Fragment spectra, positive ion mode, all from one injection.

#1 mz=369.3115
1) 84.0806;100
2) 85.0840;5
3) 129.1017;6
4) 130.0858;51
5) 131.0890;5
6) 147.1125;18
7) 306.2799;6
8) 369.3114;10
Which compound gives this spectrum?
Ion formula C21H41N2O3+; adduct and structure open. Observed at 6.1 min.
Peak assignments: 84.0806 C5H10N+ | 129.1017 C6H13N2O+ | 130.0858 C6H12NO2+ | 147.1125 C6H15N2O2+ | 369.3114 precursor

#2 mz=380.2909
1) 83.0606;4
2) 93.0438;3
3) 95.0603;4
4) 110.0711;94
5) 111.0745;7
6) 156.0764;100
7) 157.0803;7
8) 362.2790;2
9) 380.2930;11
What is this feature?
C21H38N3O3+; most likely C21H37N3O3 as [M+H]+. No structure assigned. Observed at 6.1 min.
Peak assignments: 83.0606 C4H7N2+ | 95.0603 C5H7N2+ | 110.0711 C5H8N3+ | 156.0764 C6H10N3O2+ | 380.2930 precursor
Chance of each structure for C21H37N3O3 [M+H]+: 3-(1H-imidazol-5-yl)-2-(pentadecanoylamino)propanoic acid, CCCCCCCCCCCCCCC(=O)NC(Cc1cnc[nH]1)C(=O)O (in silico) 9% | His-C15:0, CCCCCCCCCCCCCCC(=O)NC(Cc1ncc[nH]1)C(=O)O 5% | not listed 86%

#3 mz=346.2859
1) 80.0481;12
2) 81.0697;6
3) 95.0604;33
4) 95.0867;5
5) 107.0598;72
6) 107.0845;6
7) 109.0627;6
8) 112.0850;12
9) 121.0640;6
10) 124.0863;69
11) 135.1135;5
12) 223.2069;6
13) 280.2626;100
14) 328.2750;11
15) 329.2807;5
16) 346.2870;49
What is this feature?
Ion formula C21H36N3O+; adduct and structure open. Observed at 6.2 min.
Peak assignments: 81.0697 C6H9+ | 95.0604 C5H7N2+ | 107.0598 C6H7N2+ | 107.0845 C8H11+ | 121.0640 C8H9O+ | 124.0863 C6H10N3+ | 280.2626 C18H34NO+ loss of C3H2N2 | 328.2750 C21H34N3+ loss of H2O | 346.2870 precursor

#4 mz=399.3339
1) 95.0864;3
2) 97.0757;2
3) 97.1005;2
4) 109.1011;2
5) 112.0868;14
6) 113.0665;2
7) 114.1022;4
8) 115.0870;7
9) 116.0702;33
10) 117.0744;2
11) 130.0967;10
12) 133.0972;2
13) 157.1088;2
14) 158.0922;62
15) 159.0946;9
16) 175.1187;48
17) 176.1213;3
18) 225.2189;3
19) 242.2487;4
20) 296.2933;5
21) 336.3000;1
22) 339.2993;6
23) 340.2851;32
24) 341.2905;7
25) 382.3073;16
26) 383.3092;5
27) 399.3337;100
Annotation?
C21H43N4O3+; most likely C21H42N4O3 as [M+H]+. No structure assigned. Class: Carboxylic acids and derivatives. Observed at 6.3 min.
Peak assignments: 112.0868 C5H10N3+ | 114.1022 C5H12N3+ | 115.0870 C5H11N2O+ | 116.0702 C5H10NO2+ | 130.0967 C5H12N3O+ | 158.0922 C6H12N3O2+ | 175.1187 C6H15N4O2+ | 296.2933 C19H38NO+ | 339.2993 C20H39N2O2+ loss of CH4N2O | 340.2851 C20H38NO3+ loss of CH5N3 | 399.3337 precursor

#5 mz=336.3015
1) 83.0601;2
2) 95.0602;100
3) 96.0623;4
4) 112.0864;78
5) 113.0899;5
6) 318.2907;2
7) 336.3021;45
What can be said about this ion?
C20H38N3O+; most likely C20H37N3O as [M+H]+. No structure assigned. Observed at 6.3 min.
Peak assignments: 95.0602 C5H7N2+ | 112.0864 C5H10N3+ | 336.3021 precursor

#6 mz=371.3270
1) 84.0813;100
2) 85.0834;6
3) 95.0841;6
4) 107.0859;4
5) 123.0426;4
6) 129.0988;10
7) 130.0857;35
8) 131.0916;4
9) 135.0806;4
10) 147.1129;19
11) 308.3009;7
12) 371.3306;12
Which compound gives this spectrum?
Level 2: C21H42N2O3 | [M+H]+ | CCCCCCCCCCCCCCC(=O)NC(CCCCN)C(=O)O Chain, branch and double-bond positions are not determined. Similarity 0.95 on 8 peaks. Observed at 6.4 min.
Peak assignments: 84.0813 C5H10N+ | 130.0857 C6H12NO2+ | 147.1129 C6H15N2O2+

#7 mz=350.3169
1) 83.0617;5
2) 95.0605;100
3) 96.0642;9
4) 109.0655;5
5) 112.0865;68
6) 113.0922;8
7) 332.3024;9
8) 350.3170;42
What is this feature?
C21H40N3O+; most likely C21H39N3O as [M+H]+. No structure assigned. Class: Fatty Acyls. Observed at 6.6 min.
Peak assignments: 95.0605 C5H7N2+ | 109.0655 C7H9O+ | 112.0865 C5H10N3+ | 350.3170 precursor

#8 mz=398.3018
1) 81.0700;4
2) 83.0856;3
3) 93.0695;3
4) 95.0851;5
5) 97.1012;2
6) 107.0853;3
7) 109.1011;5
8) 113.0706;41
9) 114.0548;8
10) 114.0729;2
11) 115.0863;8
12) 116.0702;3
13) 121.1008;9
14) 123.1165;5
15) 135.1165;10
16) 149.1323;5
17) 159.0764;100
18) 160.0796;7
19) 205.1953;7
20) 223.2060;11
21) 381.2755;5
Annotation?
C21H40N3O4+; most likely C21H39N3O4 as [M+H]+. No structure assigned. Observed at 6.6 min.
Peak assignments: 81.0700 C6H9+ | 95.0851 C7H11+ | 109.1011 C8H13+ | 113.0706 C5H9N2O+ | 114.0548 C5H8NO2+ | 115.0863 C5H11N2O+ | 121.1008 C9H13+ | 123.1165 C9H15+ | 135.1165 C10H15+ | 149.1323 C11H17+ | 159.0764 C6H11N2O3+ | 205.1953 C15H25+ | 223.2060 C15H27O+

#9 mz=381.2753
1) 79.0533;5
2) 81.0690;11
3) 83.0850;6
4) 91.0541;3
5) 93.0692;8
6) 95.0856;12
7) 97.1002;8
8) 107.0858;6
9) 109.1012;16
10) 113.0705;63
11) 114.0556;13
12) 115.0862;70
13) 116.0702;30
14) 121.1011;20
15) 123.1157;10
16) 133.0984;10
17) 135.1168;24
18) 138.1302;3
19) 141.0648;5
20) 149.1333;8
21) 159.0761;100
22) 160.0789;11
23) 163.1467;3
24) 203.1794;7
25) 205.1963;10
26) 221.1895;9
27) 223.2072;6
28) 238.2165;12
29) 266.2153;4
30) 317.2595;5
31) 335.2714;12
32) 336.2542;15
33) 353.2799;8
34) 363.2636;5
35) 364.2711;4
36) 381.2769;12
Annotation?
Ion formula C21H37N2O4+; adduct and structure open. Observed at 6.6 min.
Peak assignments: 79.0533 C6H7+ | 81.0690 C6H9+ | 83.0850 C6H11+ | 93.0692 C7H9+ | 95.0856 C7H11+ | 97.1002 C7H13+ | 107.0858 C8H11+ | 109.1012 C8H13+ | 113.0705 C5H9N2O+ | 114.0556 C5H8NO2+ | 115.0862 C5H11N2O+ | 116.0702 C5H10NO2+ | 121.1011 C9H13+ | 123.1157 C9H15+ | 135.1168 C10H15+ | 141.0648 C6H9N2O2+ | 159.0761 C6H11N2O3+ | 203.1794 C15H23+ | 221.1895 C15H25O+ | 238.2165 C15H28NO+ | 353.2799 C20H37N2O3+ loss of CO | 363.2636 C21H35N2O3+ loss of H2O | 381.2769 precursor

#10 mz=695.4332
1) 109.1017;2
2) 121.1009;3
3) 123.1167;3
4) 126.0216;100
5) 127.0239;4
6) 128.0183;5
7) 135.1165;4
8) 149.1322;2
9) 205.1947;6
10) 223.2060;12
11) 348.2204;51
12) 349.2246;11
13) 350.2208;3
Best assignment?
No confident match or formula. Observed at 6.6 min.

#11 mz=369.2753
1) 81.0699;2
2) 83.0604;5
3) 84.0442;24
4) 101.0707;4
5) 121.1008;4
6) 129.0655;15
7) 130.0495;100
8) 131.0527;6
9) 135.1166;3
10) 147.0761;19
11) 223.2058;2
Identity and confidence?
Ion formula C20H37N2O4+; adduct and structure open. Observed at 6.6 min.
Peak assignments: 83.0604 C4H7N2+ | 84.0442 C4H6NO+ | 129.0655 C5H9N2O2+ | 130.0495 C5H8NO3+ | 147.0761 C5H11N2O3+

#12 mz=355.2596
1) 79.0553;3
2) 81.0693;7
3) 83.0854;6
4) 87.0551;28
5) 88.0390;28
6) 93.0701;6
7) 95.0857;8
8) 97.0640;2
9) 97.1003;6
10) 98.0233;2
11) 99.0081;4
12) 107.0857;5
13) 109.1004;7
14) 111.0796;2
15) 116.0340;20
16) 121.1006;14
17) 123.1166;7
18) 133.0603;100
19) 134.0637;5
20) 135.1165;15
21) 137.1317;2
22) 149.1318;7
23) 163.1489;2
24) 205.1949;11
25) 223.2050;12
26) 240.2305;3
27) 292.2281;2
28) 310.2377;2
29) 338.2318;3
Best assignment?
C19H35N2O4+; most likely C19H34N2O4 as [M+H]+. No structure assigned. Class: Carboxylic acids and derivatives. Observed at 6.7 min.
Peak assignments: 81.0693 C6H9+ | 83.0854 C6H11+ | 87.0551 C3H7N2O+ | 88.0390 C3H6NO2+ | 93.0701 C7H9+ | 95.0857 C7H11+ | 97.1003 C7H13+ | 107.0857 C8H11+ | 109.1004 C8H13+ | 116.0340 C4H6NO3+ | 121.1006 C9H13+ | 123.1166 C9H15+ | 133.0603 C4H9N2O3+ | 135.1165 C10H15+ | 149.1318 C11H17+ | 205.1949 C15H25+ | 223.2050 C15H27O+

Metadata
Acquired on: maXis
Run details: method: LC-MS/MS positive mode, maXis Q-ToF; material: synthetic N-acyl amide mixture from C15:1 fatty acid; run type: standard
Title: Synthetic mixtures of acyl amides
Repository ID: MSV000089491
